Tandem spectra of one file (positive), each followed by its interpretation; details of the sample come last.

{"id": "F1", "charge": "1+", "pepmass": 227.1029, "ms2": [[227.1027,37.9,"precursor"],[209.1016,4.3],[209.0923,13.1,"C10H13N2O3+ (loss of H2O)"],[181.0977,19.3,"C9H13N2O2+ (loss of CH2O2)"],[163.9401,4.9],[163.0967,9.3],[117.0741,6.4],[116.0709,100.0,"C5H10NO2+"],[114.0664,9.3],[103.0391,8.3],[90.9767,24.5],[87.0441,5.7],[84.0446,43.8,"C4H6NO+"],[70.0655,53.7,"C4H8N+"],[59.0496,4.8]]}
Assignment: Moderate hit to PyroGlu-Pro, O=C1CCC(C(=O)N2CCCC2C(=O)O)N1; C10H14N2O4 as [M+H]+. The formula is firmer than the structure. Observed at 0.6 min.

{"id": "F2", "charge": "1+", "pepmass": 281.1134, "ms2": [[152.0709,17.8,"C8H10NO2+"],[147.0768,19.6,"C5H11N2O3+"],[131.0538,5.0],[130.0503,100.0,"C5H8NO3+"],[129.0662,19.3,"C5H9N2O2+"],[107.0493,31.4,"C7H7O+"],[101.0712,4.0,"C4H9N2O+"],[84.0446,17.1,"C4H6NO+"],[83.0606,7.4,"C4H7N2+"]]}
Assignment: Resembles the [M+H]+ spectrum of a known compound (NC(=O)CCC(NC(=O)CCc1ccccc1)C(=O)O, m/z 279.1339); the precursor differs by +O -CH2. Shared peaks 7, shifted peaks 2. So [M+H]+ of C13H16N2O5. Observed at 0.6 min.

{"id": "F3", "charge": "1+", "pepmass": 303.0955, "ms2": [[303.0956,79.9,"precursor"],[286.0681,10.3],[232.9064,5.0],[225.0324,5.5],[224.0295,11.2],[201.1231,5.3],[141.0187,7.0,"C6H5O4+"],[130.9784,5.1],[129.0550,100.0,"C6H9O3+"],[126.9579,4.8],[123.0536,5.3,"C4H8N2NaO+"],[113.0599,8.0,"C6H9O2+"],[91.8892,5.5],[90.9768,8.0],[85.0285,18.8,"C4H5O2+"],[60.0814,4.4,"C3H10N+"],[51.0280,4.2]]}
Assignment: Ion C13H16N2NaO5+, likely [M+Na]+ of C13H16N2O5; structure open. Another ion of the same compound would help confirm this. Observed at 0.6 min.

{"id": "F4", "charge": "1+", "pepmass": 276.0173, "ms2": [[242.0121,13.1],[201.9895,6.0],[200.9858,71.1,"C7H5O5S+ (loss of C2H5NO2)"],[162.0554,4.2],[130.0502,15.3,"C5H8NO3+"],[122.0320,8.5],[121.0287,100.0,"C7H5O2+"],[91.8902,5.4]]}
Assignment: Ion C9H10NO7S+, likely [M+H]+ of C9H9NO7S; structure open. Observed at 0.6 min.
Candidates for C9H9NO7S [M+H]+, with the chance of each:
4-Hydroxyhippuric acid sulfate, O=C(O)CNC(=O)c1cccc(OS(=O)(=O)O)c1 0.21
something else 0.79

{"id": "F5", "charge": "1+", "pepmass": 166.0866, "ms2": [[166.0866,4.5,"precursor"],[121.0844,10.0],[120.0811,100.0,"C8H10N+ (loss of CH2O2)"],[102.9704,10.7],[84.9599,62.7]]}
Assignment: The ion is C9H12NO2+. May be an in-source fragment. Observed at 0.6 min.

{"id": "F6", "charge": "1+", "pepmass": 255.0974, "ms2": [[255.0972,6.1,"precursor"],[216.2276,4.5],[213.9228,7.1],[186.9828,4.9],[177.1339,4.5],[173.1615,4.5],[130.0503,100.0,"C5H8NO3+"],[129.0662,12.1,"C5H9N2O2+"],[126.0555,14.1,"C6H8NO2+"],[112.0946,4.6],[109.0650,6.7,"C7H9O+"],[109.0287,44.3,"C6H5O2+"],[102.9233,4.3],[101.0712,7.5,"C4H9N2O+"],[84.0445,40.3,"C4H6NO+"],[81.0337,10.1,"C5H5O+"],[80.9481,10.7]]}
Assignment: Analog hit: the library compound | CC=CC=CC(=O)NC(CCC(N)=O)C(=O)O | [M+H]+ | delta +13.9793 | +O -H2. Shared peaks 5, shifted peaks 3. Formula C11H14N2O5, [M+H]+. Treat the relationship as a lead only. Observed at 0.7 min.

{"id": "F7", "charge": "1+", "pepmass": 247.1290, "ms2": [[247.1292,15.5,"precursor"],[231.0686,12.4],[229.1184,6.2,"C10H17N2O4+ (loss of H2O)"],[224.9275,19.4],[202.1272,6.1],[201.1239,61.7,"C9H17N2O3+ (loss of CH2O2)"],[171.0654,6.7,"C8H11O4+ (loss of C2H8N2O)"],[166.0858,5.9,"C9H12NO2+ (loss of CH7NO3)"],[156.1016,5.1,"C8H14NO2+ (loss of C2H5NO3)"],[135.0442,6.0,"C8H7O2+"],[132.1023,42.6,"C6H14NO2+"],[132.0449,7.2,"C8H6NO+"],[112.1471,4.5],[107.0493,6.4,"C7H7O+"],[106.0582,4.7],[94.8927,5.1],[90.9520,4.8],[88.0395,5.1,"C3H6NO2+"],[87.1000,6.1],[86.0965,100.0,"C5H12N+"],[74.0239,10.1,"C2H4NO2+"],[70.0290,23.9,"C3H4NO+"]]}
Assignment: Ion C10H19N2O5+, likely [M+H]+ of C10H18N2O5; structure open. Observed at 0.9 min.
Candidates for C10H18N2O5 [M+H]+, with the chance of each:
beta-Aspartylleucine, CC(C)CC(NC(=O)CC(N)C(=O)O)C(=O)O 0.43
Asp-Ile, CCC(C)C(NC(=O)C(N)CC(=O)O)C(=O)O 0.03
something else 0.54

{"id": "F8", "charge": "1+", "pepmass": 304.1506, "ms2": [[304.1516,8.0,"precursor"],[246.1272,5.5],[241.1370,6.7],[240.1341,26.9,"C11H18N3O3+ (loss of CH2O2 + H2O)"],[197.8916,9.3],[189.1240,20.0,"C8H17N2O3+"],[173.0561,34.2,"C6H9N2O4+"],[161.8522,5.2],[145.0611,43.1,"C5H9N2O3+"],[143.1182,26.6,"C7H15N2O+"],[133.0256,5.4,"C3H5N2O4+"],[132.1023,61.1,"C6H14NO2+"],[127.0504,32.8,"C5H7N2O2+"],[127.0465,7.3],[117.0663,6.9,"C4H9N2O2+"],[110.9284,5.3],[100.0396,6.3,"C4H6NO2+"],[90.9768,6.9],[87.0998,5.5],[86.0966,100.0,"C5H12N+"],[74.0240,7.4,"C2H4NO2+"],[70.0291,24.5,"C3H4NO+"]]}
Assignment: Ion C12H22N3O6+, likely [M+H]+ of C12H21N3O6; structure open. Observed at 0.9 min.

{"id": "F9", "charge": "1+", "pepmass": 197.0675, "ms2": [[197.0675,100.0,"precursor"],[174.9854,3.3],[158.0562,9.3,"C5H8N3O3+ (loss of C2HN)"],[158.0030,2.1],[151.0506,2.1],[144.9665,2.2],[140.0459,39.9,"C5H6N3O2+ (loss of C2H3NO)"],[126.9557,2.7],[125.0031,2.3],[122.0320,3.8],[121.0287,17.9],[106.9920,2.3],[97.1012,1.7],[95.0856,3.4],[91.8907,2.0],[90.9766,1.9],[85.0284,2.8,"C4H5O2+"],[69.0339,1.9,"C4H5O+"]]}
Assignment: Ion C7H9N4O3+, likely [M+H]+ of C7H8N4O3; structure open. Observed at 0.9 min.
Candidates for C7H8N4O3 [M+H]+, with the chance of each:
1,7-dimethyluric acid, Cn1c(=O)[nH]c2[nH]c(=O)n(C)c2c1=O 0.36
1,3-dimethyluric acid, Cn1c(=O)c2[nH]c(=O)[nH]c2n(C)c1=O 0.05
1,9-dimethyluric acid, Cn1c(=O)[nH]c2c([nH]c(=O)n2C)c1=O 0.04
something else 0.55

{"id": "F10", "charge": "1+", "pepmass": 196.0611, "ms2": [[172.9779,4.7],[149.9615,4.9],[140.0460,5.2],[134.0968,14.2],[122.0318,7.4],[121.0287,100.0,"C7H5O2+ (loss of C2H5NO2)"],[84.0809,4.1]]}
Assignment: The ion is C9H10NO4+. Likely class: Carboxylic acids and derivatives. Observed at 0.9 min.

{"id": "F11", "charge": "1+", "pepmass": 218.0814, "ms2": [[218.0814,35.6,"precursor"],[200.0711,11.4,"C12H10NO2+ (loss of H2O)"],[182.0605,18.9,"C12H8NO+ (loss of 2 H2O)"],[158.0602,7.6,"C10H8NO+ (loss of C2H4O2)"],[157.0842,13.5],[156.0809,100.0,"C11H10N+ (loss of CH2O3)"]]}
Assignment: Ion C12H12NO3+, likely [M+H]+ of C12H11NO3; structure open. Observed at 1.1 min.
Candidates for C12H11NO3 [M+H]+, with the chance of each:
3-hydroxy-3-quinolin-8-ylpropanoic acid, O=C(O)CC(O)c1cccc2cccnc12 0.19
3-hydroxy-3-quinolin-2-ylpropanoic acid, O=C(O)CC(O)c1ccc2ccccc2n1 0.09
something else 0.72

{"id": "F12", "charge": "1+", "pepmass": 206.1026, "ms2": [[189.0756,15.7,"C8H13O5+ (loss of NH3)"],[188.0710,22.4],[171.0653,9.8,"C8H11O4+ (loss of H2O + NH3)"],[146.0604,19.6],[135.0443,5.6,"C8H7O2+ (loss of H9NO3)"],[130.0585,7.6],[129.0549,100.0,"C6H9O3+ (loss of C2H7NO2)"],[111.0442,23.4,"C6H7O2+ (loss of C2H9NO3)"]]}
Assignment: Ion C8H16NO5+, likely [M+NH4]+ of C8H12O5; structure open. Observed at 1.2 min.
Candidates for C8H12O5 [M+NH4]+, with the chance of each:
2-[(2S,5R)-5-(carboxymethyl)oxolan-2-yl]acetic acid, O=C(O)CC1CCC(CC(=O)O)O1 0.28
something else 0.72

{"id": "F13", "charge": "1+", "pepmass": 189.0762, "ms2": [[146.0605,16.5],[135.0446,6.9,"C8H7O2+ (loss of 3 H2O)"],[130.0582,5.8],[129.0549,100.0,"C6H9O3+ (loss of C2H4O2)"],[111.0442,35.7,"C6H7O2+ (loss of C2H6O3)"],[107.0492,4.1,"C7H7O+ (loss of CH6O4)"],[83.0493,5.1,"C5H7O+"],[69.0339,5.8,"C4H5O+"]]}
Assignment: The ion is C8H13O5+. May be an in-source fragment of F12. Observed at 1.2 min.

{"id": "F14", "charge": "1+", "pepmass": 302.1965, "ms2": [[302.1967,57.0,"precursor"],[270.0346,6.5],[250.2513,6.8],[225.1123,13.2,"C12H17O4+ (loss of C3H11NO)"],[219.0618,6.2],[144.1021,8.4,"C7H14NO2+"],[143.0703,7.0,"C7H11O3+"],[123.0808,9.5,"C8H11O+"],[116.1092,5.8],[111.1170,6.1,"C8H15+"],[95.0856,17.0,"C7H11+"],[85.0285,100.0,"C4H5O2+"],[81.0700,16.8,"C6H9+"],[65.0073,5.0],[60.0812,16.4,"C3H10N+"],[51.0021,5.3]]}
Assignment: acylcarnitine; CAR 8:1;O; C15H27NO5; [M+H]+. The places of the oxygens and of any double bond are not determined. Observed at 1.2 min.

{"id": "F15", "charge": "1+", "pepmass": 244.1546, "ms2": [[244.1548,22.4,"precursor"],[220.8951,7.5],[185.0815,20.3,"C9H13O4+ (loss of C3H9N)"],[169.0857,9.3,"C9H13O3+ (loss of C3H9NO)"],[122.0865,7.3],[85.0286,100.0,"C4H5O2+"],[83.0494,20.6,"C5H7O+"],[76.8952,5.8],[52.9083,5.4]]}
Assignment: The ion is C12H22NO4+. Observed at 1.3 min.

{"id": "F16", "charge": "1+", "pepmass": 330.1662, "ms2": [[312.1561,8.8,"C14H22N3O5+ (loss of H2O)"],[268.7895,9.4],[244.0129,9.2],[197.1289,39.7,"C10H17N2O2+"],[172.0533,9.1],[141.0662,11.9,"C6H9N2O2+"],[129.0666,9.5,"C5H9N2O2+"],[128.9859,8.0],[125.9470,8.2],[106.0501,100.0,"C3H8NO3+"],[94.0865,7.4],[88.0393,12.7,"C3H6NO2+"],[86.0966,61.8,"C5H12N+"],[84.0446,17.3,"C4H6NO+"],[72.8887,6.6],[69.9313,6.8],[60.0449,25.0,"C2H6NO+"],[60.0341,6.4]]}
Assignment: The ion is C14H24N3O6+. Likely class: Carboxylic acids and derivatives. Observed at 1.4 min.
Candidates, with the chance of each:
Glu-Leu-Ser, CC(C)CC(NC(=O)C(N)CCC(=O)O)C(=O)NC(CO)C(=O)O as [M+H-H2O]+ 0.12
CC(C)CC(NC(=O)C1CCC(=O)N1)C(=O)NC(CO)C(=O)O as [M+H]+ (in silico) 0.07
Glu-Ile-Ser, CCC(C)C(NC(=O)C(N)CCC(=O)O)C(=O)NC(CO)C(=O)O as [M+H-H2O]+ 0.04
something else 0.77

{"id": "F17", "charge": "1+", "pepmass": 162.0551, "ms2": [[140.0304,4.8],[139.9826,24.2],[116.9722,4.9],[116.9663,8.8],[106.0371,9.3],[105.0337,100.0,"C7H5O+ (loss of C2H3NO)"],[84.9599,21.2],[71.0494,4.0],[69.0339,4.3,"C4H5O+ (loss of C5H3NO)"]]}
Assignment: The ion is C9H8NO2+. May be an in-source fragment. Observed at 1.7 min.

{"id": "F18", "charge": "1+", "pepmass": 206.0851, "ms2": [[188.0747,17.7,"C8H14NO2S+ (loss of H2O)"],[151.0757,5.7],[147.0477,26.2,"C6H11O2S+ (loss of C2H5NO)"],[146.0639,13.4,"C6H12NOS+ (loss of C2H4O2)"],[126.1280,7.1,"C8H16N+ (loss of SO3)"],[120.0480,92.2,"C4H10NOS+ (loss of C4H6O2)"],[119.0165,12.0,"C4H7O2S+ (loss of C4H9NO)"],[116.0532,12.0,"C5H10NS+ (loss of C3H6O3)"],[111.8804,5.3],[90.8939,5.6],[87.0443,6.8,"C4H7O2+"],[86.0602,100.0,"C4H8NO+"],[84.9598,13.3],[78.0374,8.1,"C2H8NS+"],[70.0372,5.9],[69.0339,99.0,"C4H5O+"]]}
Assignment: Ion C8H16NO3S+, likely [M+H]+ of C8H15NO3S; structure open. Observed at 1.8 min.

{"id": "F19", "charge": "1+", "pepmass": 287.1003, "ms2": [[287.1004,100.0,"precursor"],[271.0775,3.4],[270.0739,20.1,"C13H13NNaO4+ (loss of NH3)"],[242.0788,3.7],[241.0948,0.9],[169.0586,5.3,"C5H10N2NaO3+"],[159.0419,1.3],[152.0320,7.8,"C5H7NNaO3+"],[151.0480,7.4,"C5H8N2NaO2+"],[124.0371,0.9],[123.0532,13.2,"C4H8N2NaO+"]]}
Assignment: Phenylacetylglutamine, C13H16N2O4, [M+Na]+, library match (level 2). SMILES NC(=O)CCC(NC(=O)Cc1ccccc1)C(=O)O. Observed at 1.9 min.

{"id": "F20", "charge": "1+", "pepmass": 192.1057, "ms2": [[176.0826,9.0],[175.0791,97.7,"C8H15O2S+ (loss of NH3)"],[129.0372,4.1,"C6H9OS+ (loss of C2H9NO)"],[116.0789,4.3],[115.0756,69.4,"C6H11O2+ (loss of C2H7NS)"],[97.0649,20.6,"C6H9O+ (loss of C2H9NOS)"],[87.0264,8.0,"C4H7S+"],[73.0651,16.4,"C4H9O+"],[70.0736,5.5],[69.0703,100.0,"C5H9+"],[61.0111,28.2,"C2H5S+"]]}
Assignment: The ion is C8H18NO2S+. Observed at 2.0 min.

{"id": "F21", "charge": "1+", "pepmass": 175.0790, "ms2": [[128.9512,5.5],[125.0029,4.5],[115.0756,17.6,"C6H11O2+ (loss of C2H4S)"],[97.0650,12.2,"C6H9O+ (loss of C2H6OS)"],[87.0265,4.4,"C4H7S+ (loss of C4H8O2)"],[86.0966,4.7],[73.0651,18.7,"C4H9O+"],[70.0735,6.9],[69.0702,100.0,"C5H9+"],[61.0111,20.7,"C2H5S+"]]}
Assignment: The ion is C8H15O2S+. Another ion of the same compound would help confirm this. Observed at 2.0 min.

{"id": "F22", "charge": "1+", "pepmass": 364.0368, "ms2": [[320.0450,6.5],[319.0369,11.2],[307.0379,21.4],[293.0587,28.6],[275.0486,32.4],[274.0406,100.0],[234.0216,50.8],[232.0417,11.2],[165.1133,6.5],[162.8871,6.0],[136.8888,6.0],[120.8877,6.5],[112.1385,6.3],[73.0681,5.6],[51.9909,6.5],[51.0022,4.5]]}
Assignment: Not annotated. Observed at 2.0 min.

{"id": "F23", "charge": "1+", "pepmass": 394.1711, "ms2": [[193.0339,5.9,"C6H9O7+"],[183.1022,30.1,"C10H15O3+"],[166.0946,12.2],[165.0913,86.5,"C10H13O2+"],[159.0292,13.0,"C6H7O5+"],[149.0237,8.1,"C8H5O3+"],[142.0219,5.6],[141.0186,59.7,"C6H5O4+"],[137.0965,45.4,"C9H13O+"],[119.0859,10.5,"C9H11+"],[113.0234,6.8,"C5H5O3+"],[109.1015,46.7,"C8H13+"],[107.0858,5.9,"C8H11+"],[107.0492,18.4,"C7H7O+"],[91.8887,6.1],[85.0286,11.7,"C4H5O2+"],[79.0544,24.6,"C6H7+"],[64.9513,5.4],[64.0412,4.6],[59.0497,100.0,"C3H7O+"],[51.9160,4.3]]}
Assignment: Ion C16H28NO10+, likely [M+NH4]+ of C16H24O10; structure open. Observed at 2.1 min.

{"id": "F24", "charge": "1+", "pepmass": 413.1417, "ms2": [[282.1033,8.1],[281.0994,64.9,"C10H13N6O4+"],[162.0411,80.2,"C6H4N5O+"],[137.0657,4.6],[136.0622,100.0,"C5H6N5+ protonated adenine"],[120.0658,16.5,"C4H10NO3+"]]}
Assignment: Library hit: N6-Threonylcarbamoyladenosine; C15H20N6O8; [M+H]+; CC(O)C(NC(=O)Nc1ncnc2c1ncn2C1OC(CO)C(O)C1O)C(=O)O. Observed at 2.1 min.

{"id": "F25", "charge": "1+", "pepmass": 172.0971, "ms2": [[172.0970,30.2,"precursor"],[148.9773,8.6],[130.9668,6.2],[127.0950,8.5],[126.0917,100.0,"C7H12NO+ (loss of CH2O2)"],[100.1121,4.8,"C6H14N+ (loss of C2O3)"],[98.0966,4.5,"C6H12N+ (loss of C2H2O3)"],[83.0857,18.0,"C6H11+ (loss of C2H3NO3)"],[69.0338,7.6,"C4H5O+"],[55.0548,9.0,"C4H7+"]]}
Assignment: Ion C8H14NO3+, likely [M+H]+ of C8H13NO3; structure open. Observed at 2.1 min.
